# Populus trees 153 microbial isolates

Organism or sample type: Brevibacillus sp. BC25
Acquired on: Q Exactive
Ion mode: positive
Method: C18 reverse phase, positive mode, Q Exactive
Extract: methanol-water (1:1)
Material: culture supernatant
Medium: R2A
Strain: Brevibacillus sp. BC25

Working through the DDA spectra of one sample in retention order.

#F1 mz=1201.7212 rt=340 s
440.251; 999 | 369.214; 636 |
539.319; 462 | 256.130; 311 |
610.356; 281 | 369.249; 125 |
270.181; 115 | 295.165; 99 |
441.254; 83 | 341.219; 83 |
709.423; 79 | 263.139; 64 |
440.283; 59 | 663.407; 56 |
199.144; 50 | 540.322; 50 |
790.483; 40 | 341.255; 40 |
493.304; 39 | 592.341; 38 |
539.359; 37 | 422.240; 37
Unassigned.

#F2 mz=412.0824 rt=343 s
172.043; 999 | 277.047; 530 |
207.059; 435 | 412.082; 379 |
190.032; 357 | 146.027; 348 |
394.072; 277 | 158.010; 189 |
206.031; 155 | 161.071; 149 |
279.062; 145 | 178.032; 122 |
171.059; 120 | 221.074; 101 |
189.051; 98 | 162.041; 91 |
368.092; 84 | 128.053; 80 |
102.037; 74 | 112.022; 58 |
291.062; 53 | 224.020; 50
Likely formula C17H21N3O3S3 ([M+H]+, ion C17H22N3O3S3+).
Peak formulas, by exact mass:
  412.082 = precursor
  394.072 = C17H20N3O2S3+ (H2O lost)
  368.092 = C16H22N3OS3+ (CO2 lost)
  291.062 = C14H15N2OS2+ (C3H7NO2S lost)
  279.062 = C13H15N2OS2+ (C4H7NO2S lost)
  277.047 = C13H13N2OS2+ (C4H9NO2S lost)
  224.020 = C10H10NOS2+ (C7H12N2O2S lost)
  221.074 = C11H13N2OS+ (C6H9NO2S2 lost)
  207.059 = C10H11N2OS+
  206.031 = C7H12NO2S2+
  190.032 = C10H8NOS+
  189.051 = C7H13N2S2+
  178.032 = C9H8NOS+
  172.043 = C7H10NO2S+
  171.059 = C7H11N2OS+
  162.041 = C6H12NS2+
  161.071 = C9H9N2O+
  158.010 = C6H8NS2+
  146.027 = C5H8NO2S+
  128.053 = C6H10NS+
  112.022 = C5H6NS+
  102.037 = C4H8NS+
Candidates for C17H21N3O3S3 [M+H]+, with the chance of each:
  CN1C(C(=O)O)CSC1C1CSC(C2CSC(c3ccccc3O)=N2)N1 (in silico) (5%)
  CC1(C(=O)O)CSC(C2CSC(C3CSC(c4ccccc4O)=N3)N2)N1 (in silico) (5%)
  other (90%)

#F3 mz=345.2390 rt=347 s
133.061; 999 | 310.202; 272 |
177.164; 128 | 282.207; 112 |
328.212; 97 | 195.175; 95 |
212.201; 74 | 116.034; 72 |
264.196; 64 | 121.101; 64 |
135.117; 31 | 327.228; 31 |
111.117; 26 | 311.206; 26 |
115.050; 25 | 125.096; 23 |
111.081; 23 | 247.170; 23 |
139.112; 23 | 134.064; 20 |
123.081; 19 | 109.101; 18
Likely formula C17H32N2O5 ([M+H]+, ion C17H33N2O5+). Likely class: Carboxylic acids and derivatives.
Peak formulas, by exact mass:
  328.212 = C17H30NO5+ (NH3 lost)
  310.202 = C17H28NO4+ (H2O + NH3 lost)
  282.207 = C16H28NO3+ (CH5NO2 lost)
  264.196 = C16H26NO2+ (CH7NO3 lost)
  212.201 = C13H26NO+ (C4H7NO4 lost)
  195.175 = C13H23O+ (C4H10N2O4 lost)
  177.164 = C13H21+ (C4H12N2O5 lost)
  133.061 = C4H9N2O3+
  121.101 = C9H13+
  116.034 = C4H6NO3+

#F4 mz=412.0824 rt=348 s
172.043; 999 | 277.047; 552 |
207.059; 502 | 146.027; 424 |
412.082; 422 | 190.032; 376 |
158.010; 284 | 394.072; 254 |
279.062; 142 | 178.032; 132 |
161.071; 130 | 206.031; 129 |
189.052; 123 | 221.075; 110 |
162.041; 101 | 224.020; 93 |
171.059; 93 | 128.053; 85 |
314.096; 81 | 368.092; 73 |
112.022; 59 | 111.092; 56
Likely formula C17H21N3O3S3 ([M+H]+, ion C17H22N3O3S3+).
Peak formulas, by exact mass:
  412.082 = precursor
  394.072 = C17H20N3O2S3+ (H2O lost)
  368.092 = C16H22N3OS3+ (CO2 lost)
  314.096 = C16H16N3O2S+ (CH6OS2 lost)
  279.062 = C13H15N2OS2+ (C4H7NO2S lost)
  277.047 = C13H13N2OS2+ (C4H9NO2S lost)
  224.020 = C10H10NOS2+ (C7H12N2O2S lost)
  221.075 = C11H13N2OS+ (C6H9NO2S2 lost)
  207.059 = C10H11N2OS+
  206.031 = C7H12NO2S2+
  190.032 = C10H8NOS+
  189.052 = C7H13N2S2+
  178.032 = C9H8NOS+
  172.043 = C7H10NO2S+
  171.059 = C7H11N2OS+
  162.041 = C6H12NS2+
  161.071 = C9H9N2O+
  158.010 = C6H8NS2+
  146.027 = C5H8NO2S+
  128.053 = C6H10NS+
  112.022 = C5H6NS+
  111.092 = C6H11N2+
Candidates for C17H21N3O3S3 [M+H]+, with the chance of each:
  CN1C(C(=O)O)CSC1C1CSC(C2CSC(c3ccccc3O)=N2)N1 (in silico) (5%)
  CC1(C(=O)O)CSC(C2CSC(C3CSC(c4ccccc4O)=N3)N2)N1 (in silico) (5%)
  other (90%)

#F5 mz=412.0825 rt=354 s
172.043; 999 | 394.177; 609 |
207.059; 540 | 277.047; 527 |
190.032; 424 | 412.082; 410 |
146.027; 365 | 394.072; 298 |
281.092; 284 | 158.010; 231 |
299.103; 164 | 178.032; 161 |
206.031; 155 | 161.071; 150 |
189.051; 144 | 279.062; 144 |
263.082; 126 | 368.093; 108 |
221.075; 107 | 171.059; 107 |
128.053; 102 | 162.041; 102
Likely formula C17H21N3O3S3 ([M+H]+, ion C17H22N3O3S3+).
Peak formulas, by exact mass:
  412.082 = precursor
  394.072 = C17H20N3O2S3+ (H2O lost)
  368.093 = C16H22N3OS3+ (CO2 lost)
  279.062 = C13H15N2OS2+ (C4H7NO2S lost)
  277.047 = C13H13N2OS2+ (C4H9NO2S lost)
  221.075 = C11H13N2OS+ (C6H9NO2S2 lost)
  207.059 = C10H11N2OS+
  206.031 = C7H12NO2S2+
  190.032 = C10H8NOS+
  189.051 = C7H13N2S2+
  178.032 = C9H8NOS+
  172.043 = C7H10NO2S+
  171.059 = C7H11N2OS+
  162.041 = C6H12NS2+
  161.071 = C9H9N2O+
  158.010 = C6H8NS2+
  146.027 = C5H8NO2S+
  128.053 = C6H10NS+
Candidates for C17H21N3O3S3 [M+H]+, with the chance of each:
  CN1C(C(=O)O)CSC1C1CSC(C2CSC(c3ccccc3O)=N2)N1 (in silico) (5%)
  CC1(C(=O)O)CSC(C2CSC(C3CSC(c4ccccc4O)=N3)N2)N1 (in silico) (5%)
  other (90%)

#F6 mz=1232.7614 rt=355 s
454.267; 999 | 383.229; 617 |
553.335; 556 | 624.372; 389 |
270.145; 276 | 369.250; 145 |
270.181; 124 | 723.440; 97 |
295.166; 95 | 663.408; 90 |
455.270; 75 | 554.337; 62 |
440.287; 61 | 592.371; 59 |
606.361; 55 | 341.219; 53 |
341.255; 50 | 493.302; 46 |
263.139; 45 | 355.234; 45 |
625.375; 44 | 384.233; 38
Unassigned.

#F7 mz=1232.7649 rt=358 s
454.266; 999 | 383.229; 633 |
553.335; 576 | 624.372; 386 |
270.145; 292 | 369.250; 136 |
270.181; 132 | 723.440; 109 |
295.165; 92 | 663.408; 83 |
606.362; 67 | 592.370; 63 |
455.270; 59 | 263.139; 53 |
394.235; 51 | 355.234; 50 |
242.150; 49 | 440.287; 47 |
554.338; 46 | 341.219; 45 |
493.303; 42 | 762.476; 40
Unknown.

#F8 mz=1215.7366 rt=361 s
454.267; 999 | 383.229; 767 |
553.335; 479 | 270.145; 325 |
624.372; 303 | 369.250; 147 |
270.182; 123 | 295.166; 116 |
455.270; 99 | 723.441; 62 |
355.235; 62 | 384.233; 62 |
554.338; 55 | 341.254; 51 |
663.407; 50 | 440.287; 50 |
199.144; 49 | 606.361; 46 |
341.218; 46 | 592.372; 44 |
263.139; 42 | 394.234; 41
Unassigned.

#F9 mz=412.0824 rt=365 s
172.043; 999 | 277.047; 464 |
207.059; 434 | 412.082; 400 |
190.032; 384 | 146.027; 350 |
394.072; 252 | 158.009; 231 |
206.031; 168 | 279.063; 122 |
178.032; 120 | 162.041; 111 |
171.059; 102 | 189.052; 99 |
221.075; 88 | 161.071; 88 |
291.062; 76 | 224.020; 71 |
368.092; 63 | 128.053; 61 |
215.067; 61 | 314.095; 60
Likely formula C17H21N3O3S3 ([M+H]+, ion C17H22N3O3S3+). Likely class: Carboxylic acids and derivatives.
Peak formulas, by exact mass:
  412.082 = precursor
  394.072 = C17H20N3O2S3+ (H2O lost)
  368.092 = C16H22N3OS3+ (CO2 lost)
  291.062 = C14H15N2OS2+ (C3H7NO2S lost)
  279.063 = C13H15N2OS2+ (C4H7NO2S lost)
  277.047 = C13H13N2OS2+ (C4H9NO2S lost)
  224.020 = C10H10NOS2+ (C7H12N2O2S lost)
  221.075 = C11H13N2OS+ (C6H9NO2S2 lost)
  215.067 = C9H15N2S2+ (C8H7NO3S lost)
  207.059 = C10H11N2OS+
  206.031 = C7H12NO2S2+
  190.032 = C10H8NOS+
  189.052 = C7H13N2S2+
  178.032 = C9H8NOS+
  172.043 = C7H10NO2S+
  171.059 = C7H11N2OS+
  162.041 = C6H12NS2+
  161.071 = C9H9N2O+
  158.009 = C6H8NS2+
  146.027 = C5H8NO2S+
  128.053 = C6H10NS+
Candidates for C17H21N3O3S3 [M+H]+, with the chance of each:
  CN1C(C(=O)O)CSC1C1CSC(C2CSC(c3ccccc3O)=N2)N1 (in silico) (5%)
  CC1(C(=O)O)CSC(C2CSC(C3CSC(c4ccccc4O)=N3)N2)N1 (in silico) (5%)
  other (90%)

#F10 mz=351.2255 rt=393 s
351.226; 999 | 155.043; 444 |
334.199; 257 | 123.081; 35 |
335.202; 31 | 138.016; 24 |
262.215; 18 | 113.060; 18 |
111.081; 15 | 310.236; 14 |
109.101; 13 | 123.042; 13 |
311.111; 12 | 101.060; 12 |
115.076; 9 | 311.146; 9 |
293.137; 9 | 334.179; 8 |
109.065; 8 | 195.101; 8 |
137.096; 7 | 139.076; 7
Likely formula C17H32N2O4 ([M+Na]+, ion C17H32N2NaO4+).
Peak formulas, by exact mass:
  351.226 = precursor
  334.199 = C17H29NNaO4+ (NH3 lost)
  262.215 = C15H29NNaO+ (C2H3NO3 lost)
  155.043 = C4H8N2NaO3+ (C13H24O lost)
  138.016 = C4H5NNaO3+
  123.081 = C8H11O+
  113.060 = C6H9O2+

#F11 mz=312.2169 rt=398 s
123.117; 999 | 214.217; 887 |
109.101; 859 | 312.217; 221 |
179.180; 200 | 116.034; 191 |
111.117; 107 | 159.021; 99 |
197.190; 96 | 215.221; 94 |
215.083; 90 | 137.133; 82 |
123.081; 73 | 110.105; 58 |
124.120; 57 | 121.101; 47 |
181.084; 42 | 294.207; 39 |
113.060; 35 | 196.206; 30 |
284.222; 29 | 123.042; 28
Best ion formula, uncertain: C17H30NO4+.
Peak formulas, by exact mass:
  312.217 = precursor
  214.217 = C13H28NO+ (C4H2O3 lost)
  197.190 = C13H25O+ (C4H5NO3 lost)
  179.180 = C13H23+ (C4H7NO4 lost)
  137.133 = C10H17+ (C7H13NO4 lost)
  123.117 = C9H15+ (C8H15NO4 lost)
  123.081 = C8H11O+ (C9H19NO3 lost)
  121.101 = C9H13+ (C8H17NO4 lost)
  116.034 = C4H6NO3+ (C13H24O lost)
  111.117 = C8H15+
  109.101 = C8H13+

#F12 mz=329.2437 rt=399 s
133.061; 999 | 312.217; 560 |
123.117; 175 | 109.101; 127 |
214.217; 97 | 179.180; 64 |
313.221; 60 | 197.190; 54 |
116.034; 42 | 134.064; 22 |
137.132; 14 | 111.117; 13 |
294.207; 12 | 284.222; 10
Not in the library, but it fragments like Asn-C12:0 (CCCCCCCCCCCC(=O)NC(CC(N)=O)C(=O)O) offset by +14.0157 = +CH2. That gives C17H32N2O4 ([M+H]+). The link is tentative.
Peak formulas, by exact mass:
  312.217 = C17H30NO4+ (NH3 lost)
  294.207 = C17H28NO3+ (H2O + NH3 lost)
  284.222 = C16H30NO3+ (CH3NO lost)
  214.217 = C13H28NO+ (C4H5NO3 lost)
  197.190 = C13H25O+ (C4H8N2O3 lost)
  179.180 = C13H23+ (C4H10N2O4 lost)
  137.132 = C10H17+ (C7H16N2O4 lost)
  133.061 = C4H9N2O3+ (C13H24O lost)
  123.117 = C9H15+
  116.034 = C4H6NO3+
  111.117 = C8H15+
  109.101 = C8H13+

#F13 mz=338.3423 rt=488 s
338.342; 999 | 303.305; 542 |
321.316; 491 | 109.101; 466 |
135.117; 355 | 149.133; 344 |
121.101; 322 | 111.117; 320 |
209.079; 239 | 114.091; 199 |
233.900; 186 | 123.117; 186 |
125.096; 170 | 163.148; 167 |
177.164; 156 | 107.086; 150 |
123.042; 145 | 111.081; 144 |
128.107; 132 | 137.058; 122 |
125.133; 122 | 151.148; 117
[M+H]+ of C22H43NO. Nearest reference: FA 22:1 amide; the fit is partial. Double-bond position and branching are not determined.
Peak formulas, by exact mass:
  338.342 = precursor
  321.316 = C22H41O+ (NH3 lost)
  303.305 = C22H39+ (H2O + NH3 lost)
  177.164 = C13H21+ (C9H23NO lost)
  163.148 = C12H19+ (C10H25NO lost)
  149.133 = C11H17+ (C11H27NO lost)
  135.117 = C10H15+
  128.107 = C7H14NO+
  125.096 = C8H13O+
  123.117 = C9H15+
  121.101 = C9H13+
  114.091 = C6H12NO+
  111.117 = C8H15+
  109.101 = C8H13+
  107.086 = C8H11+

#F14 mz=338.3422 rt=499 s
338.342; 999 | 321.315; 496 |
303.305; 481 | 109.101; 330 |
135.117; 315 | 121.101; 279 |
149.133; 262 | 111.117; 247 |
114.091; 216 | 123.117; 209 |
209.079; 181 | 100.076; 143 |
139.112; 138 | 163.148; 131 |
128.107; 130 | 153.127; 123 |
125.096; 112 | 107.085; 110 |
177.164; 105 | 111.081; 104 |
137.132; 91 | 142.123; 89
C22H43NO, [M+H]+: FA 22:1 amide or an isomer (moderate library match). The chain is known only by its carbons and double bonds.
Peak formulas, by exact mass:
  338.342 = precursor
  321.315 = C22H41O+ (NH3 lost)
  303.305 = C22H39+ (H2O + NH3 lost)
  177.164 = C13H21+ (C9H23NO lost)
  163.148 = C12H19+ (C10H25NO lost)
  153.127 = C10H17O+ (C12H27N lost)
  149.133 = C11H17+ (C11H27NO lost)
  142.123 = C8H16NO+ (C14H28 lost)
  139.112 = C9H15O+ (C13H29N lost)
  137.132 = C10H17+
  135.117 = C10H15+
  128.107 = C7H14NO+
  123.117 = C9H15+
  121.101 = C9H13+
  114.091 = C6H12NO+
  111.117 = C8H15+
  109.101 = C8H13+

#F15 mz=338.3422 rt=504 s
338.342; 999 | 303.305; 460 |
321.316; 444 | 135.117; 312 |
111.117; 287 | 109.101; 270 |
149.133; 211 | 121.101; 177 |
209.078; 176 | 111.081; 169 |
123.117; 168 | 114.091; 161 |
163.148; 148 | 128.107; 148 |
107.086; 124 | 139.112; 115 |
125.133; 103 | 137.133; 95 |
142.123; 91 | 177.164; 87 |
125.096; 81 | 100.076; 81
C22H43NO, [M+H]+: FA 22:1 amide or an isomer (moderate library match). The chain is known only by its carbons and double bonds.
Peak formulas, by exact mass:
  338.342 = precursor
  321.316 = C22H41O+ (NH3 lost)
  303.305 = C22H39+ (H2O + NH3 lost)
  177.164 = C13H21+ (C9H23NO lost)
  163.148 = C12H19+ (C10H25NO lost)
  149.133 = C11H17+ (C11H27NO lost)
  142.123 = C8H16NO+ (C14H28 lost)
  139.112 = C9H15O+ (C13H29N lost)
  137.133 = C10H17+
  135.117 = C10H15+
  128.107 = C7H14NO+
  125.133 = C9H17+
  123.117 = C9H15+
  121.101 = C9H13+
  114.091 = C6H12NO+
  111.117 = C8H15+
  109.101 = C8H13+

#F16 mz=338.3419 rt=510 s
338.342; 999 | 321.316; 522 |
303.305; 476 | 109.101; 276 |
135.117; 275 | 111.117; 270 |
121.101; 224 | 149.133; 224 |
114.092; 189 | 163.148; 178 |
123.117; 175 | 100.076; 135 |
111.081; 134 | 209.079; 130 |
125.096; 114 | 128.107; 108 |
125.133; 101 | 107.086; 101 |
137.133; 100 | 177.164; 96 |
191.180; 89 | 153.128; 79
Level 3: C22H43NO | [M+H]+ | FA 22:1 amide or isomer.
Peak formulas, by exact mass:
  338.342 = precursor
  321.316 = C22H41O+ (NH3 lost)
  303.305 = C22H39+ (H2O + NH3 lost)
  177.164 = C13H21+ (C9H23NO lost)
  163.148 = C12H19+ (C10H25NO lost)
  153.128 = C10H17O+ (C12H27N lost)
  149.133 = C11H17+ (C11H27NO lost)
  137.133 = C10H17+
  135.117 = C10H15+
  128.107 = C7H14NO+
  125.133 = C9H17+
  123.117 = C9H15+
  121.101 = C9H13+
  114.092 = C6H12NO+
  111.117 = C8H15+
  109.101 = C8H13+

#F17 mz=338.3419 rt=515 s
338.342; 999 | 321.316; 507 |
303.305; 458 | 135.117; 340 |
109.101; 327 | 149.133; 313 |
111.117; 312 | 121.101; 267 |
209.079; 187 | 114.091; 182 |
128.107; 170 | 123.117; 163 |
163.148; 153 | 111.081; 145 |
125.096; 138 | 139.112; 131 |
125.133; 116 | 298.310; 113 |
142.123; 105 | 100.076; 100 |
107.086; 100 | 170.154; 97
C22H43NO, [M+H]+: FA 22:1 amide or an isomer (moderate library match). Double-bond position and branching are not determined.
Peak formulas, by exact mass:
  338.342 = precursor
  321.316 = C22H41O+ (NH3 lost)
  303.305 = C22H39+ (H2O + NH3 lost)
  170.154 = C10H20NO+ (C12H24 lost)
  163.148 = C12H19+ (C10H25NO lost)
  149.133 = C11H17+ (C11H27NO lost)
  142.123 = C8H16NO+ (C14H28 lost)
  139.112 = C9H15O+ (C13H29N lost)
  135.117 = C10H15+
  128.107 = C7H14NO+
  125.133 = C9H17+
  123.117 = C9H15+
  121.101 = C9H13+
  114.091 = C6H12NO+
  111.117 = C8H15+
  109.101 = C8H13+

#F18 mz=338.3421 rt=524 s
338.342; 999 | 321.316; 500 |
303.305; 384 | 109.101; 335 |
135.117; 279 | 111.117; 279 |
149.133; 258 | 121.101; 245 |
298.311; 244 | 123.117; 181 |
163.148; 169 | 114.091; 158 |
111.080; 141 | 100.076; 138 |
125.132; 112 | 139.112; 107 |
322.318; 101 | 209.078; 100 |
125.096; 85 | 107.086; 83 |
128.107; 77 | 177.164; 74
Level 3: C22H43NO | [M+H]+ | FA 22:1 amide or isomer. Double-bond position and branching are not determined.
Peak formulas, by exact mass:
  338.342 = precursor
  321.316 = C22H41O+ (NH3 lost)
  303.305 = C22H39+ (H2O + NH3 lost)
  177.164 = C13H21+ (C9H23NO lost)
  163.148 = C12H19+ (C10H25NO lost)
  149.133 = C11H17+ (C11H27NO lost)
  139.112 = C9H15O+ (C13H29N lost)
  135.117 = C10H15+
  128.107 = C7H14NO+
  125.132 = C9H17+
  123.117 = C9H15+
  121.101 = C9H13+
  114.091 = C6H12NO+
  111.117 = C8H15+
  109.101 = C8H13+

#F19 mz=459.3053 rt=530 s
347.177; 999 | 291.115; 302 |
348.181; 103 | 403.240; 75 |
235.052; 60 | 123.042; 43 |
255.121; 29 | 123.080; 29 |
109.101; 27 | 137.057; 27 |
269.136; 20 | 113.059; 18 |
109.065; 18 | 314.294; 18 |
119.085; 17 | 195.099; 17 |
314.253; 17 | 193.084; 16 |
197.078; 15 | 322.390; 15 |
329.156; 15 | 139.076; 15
Unknown.

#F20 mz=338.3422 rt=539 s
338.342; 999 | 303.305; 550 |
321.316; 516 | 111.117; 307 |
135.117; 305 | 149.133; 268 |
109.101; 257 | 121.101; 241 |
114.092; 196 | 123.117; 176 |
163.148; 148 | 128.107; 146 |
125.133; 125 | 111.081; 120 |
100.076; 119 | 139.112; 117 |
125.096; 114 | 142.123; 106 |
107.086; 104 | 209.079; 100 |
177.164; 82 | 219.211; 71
Tentative: FA 22:1 amide (C22H43NO, [M+H]+).
Peak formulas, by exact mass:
  338.342 = precursor
  321.316 = C22H41O+ (NH3 lost)
  303.305 = C22H39+ (H2O + NH3 lost)
  177.164 = C13H21+ (C9H23NO lost)
  163.148 = C12H19+ (C10H25NO lost)
  149.133 = C11H17+ (C11H27NO lost)
  142.123 = C8H16NO+ (C14H28 lost)
  139.112 = C9H15O+ (C13H29N lost)
  135.117 = C10H15+
  128.107 = C7H14NO+
  125.133 = C9H17+
  123.117 = C9H15+
  121.101 = C9H13+
  114.092 = C6H12NO+
  111.117 = C8H15+
  109.101 = C8H13+
